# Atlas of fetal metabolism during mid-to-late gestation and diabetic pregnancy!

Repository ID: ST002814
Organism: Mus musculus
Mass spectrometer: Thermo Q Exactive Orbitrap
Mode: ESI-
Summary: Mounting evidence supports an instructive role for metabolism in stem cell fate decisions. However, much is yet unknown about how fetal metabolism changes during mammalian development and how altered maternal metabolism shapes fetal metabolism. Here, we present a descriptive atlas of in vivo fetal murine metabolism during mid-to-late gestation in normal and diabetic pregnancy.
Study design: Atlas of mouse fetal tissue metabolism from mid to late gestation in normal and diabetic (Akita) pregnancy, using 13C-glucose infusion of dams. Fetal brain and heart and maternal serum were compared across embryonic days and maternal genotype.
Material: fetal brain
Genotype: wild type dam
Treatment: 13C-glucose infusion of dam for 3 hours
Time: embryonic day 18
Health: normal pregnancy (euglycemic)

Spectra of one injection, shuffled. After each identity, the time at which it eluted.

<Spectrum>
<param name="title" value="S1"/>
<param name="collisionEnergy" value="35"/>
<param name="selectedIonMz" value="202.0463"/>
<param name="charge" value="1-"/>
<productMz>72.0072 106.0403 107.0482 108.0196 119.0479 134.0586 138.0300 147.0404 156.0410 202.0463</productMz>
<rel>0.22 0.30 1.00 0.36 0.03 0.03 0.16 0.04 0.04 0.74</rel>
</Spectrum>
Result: Formula C6H9N3O5 ([M-H]-), rings plus double bonds: 4. No structure assigned. Observed at 5.95 min.
Fragment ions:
- 106.0403 C5H4N3- loss of CH4O5
- 107.0482 C5H5N3-•
- 108.0196 C4H2N3O- loss of C2H6O4
- 138.0300 C5H4N3O2- loss of CH2O2 + H2O
- 156.0410 C5H6N3O3- loss of CH2O2
- 202.0463 precursor

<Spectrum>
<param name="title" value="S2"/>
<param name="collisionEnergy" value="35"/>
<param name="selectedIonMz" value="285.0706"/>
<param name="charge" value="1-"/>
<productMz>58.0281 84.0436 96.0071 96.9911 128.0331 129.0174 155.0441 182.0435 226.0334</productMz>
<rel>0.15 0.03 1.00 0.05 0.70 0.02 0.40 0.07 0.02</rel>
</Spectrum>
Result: The ion is C11H13N2O7-. Observed at 9.96 min.

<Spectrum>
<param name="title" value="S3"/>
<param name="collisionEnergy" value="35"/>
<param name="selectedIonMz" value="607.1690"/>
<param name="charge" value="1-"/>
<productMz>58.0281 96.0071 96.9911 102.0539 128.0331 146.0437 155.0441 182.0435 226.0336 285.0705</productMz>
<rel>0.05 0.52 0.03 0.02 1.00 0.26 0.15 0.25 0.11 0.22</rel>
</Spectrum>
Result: The ion is C22H31N4O16-. Observed at 9.96 min.
Chance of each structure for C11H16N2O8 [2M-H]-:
- spaglumic acid, CC(=O)NC(CC(=O)O)C(=O)NC(CCC(=O)O)C(=O)O 30%
- CC(=O)NC(CC(=O)NC(CCC(=O)O)C(=O)O)C(=O)O 11%
- something else 59%

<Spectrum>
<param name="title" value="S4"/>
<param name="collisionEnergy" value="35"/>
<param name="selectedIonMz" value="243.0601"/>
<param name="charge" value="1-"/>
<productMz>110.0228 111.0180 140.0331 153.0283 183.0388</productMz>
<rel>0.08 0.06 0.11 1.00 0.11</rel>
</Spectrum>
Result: [M-H]- of Pseudouridine (C9H12N2O6); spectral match. OCC1OC(c2cnc(O)nc2O)C(O)C1O. Observed at 5.52 min.

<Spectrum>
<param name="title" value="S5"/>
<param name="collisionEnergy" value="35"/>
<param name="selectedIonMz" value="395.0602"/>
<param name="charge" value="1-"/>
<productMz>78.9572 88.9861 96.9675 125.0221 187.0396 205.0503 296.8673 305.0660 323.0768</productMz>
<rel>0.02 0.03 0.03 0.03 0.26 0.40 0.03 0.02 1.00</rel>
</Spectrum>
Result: C17H15O11- fits the precursor and fragments; [M-H]- of C17H16O11. Structure not assigned. Observed at 9.33 min.
Fragment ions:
- 187.0396 C11H7O3-
- 205.0503 C11H9O4- loss of C6H6O7
- 323.0768 C15H15O8- loss of C2O3

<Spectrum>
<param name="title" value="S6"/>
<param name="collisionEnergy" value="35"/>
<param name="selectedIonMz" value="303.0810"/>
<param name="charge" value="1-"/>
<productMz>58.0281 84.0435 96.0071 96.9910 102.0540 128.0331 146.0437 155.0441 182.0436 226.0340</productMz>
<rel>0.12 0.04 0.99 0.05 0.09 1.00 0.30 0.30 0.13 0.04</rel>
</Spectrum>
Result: Level 2: spaglumic acid | C11H16N2O8 | [M-H]- | CC(=O)NC(CC(=O)O)C(=O)NC(CCC(=O)O)C(=O)O. Observed at 9.80 min.
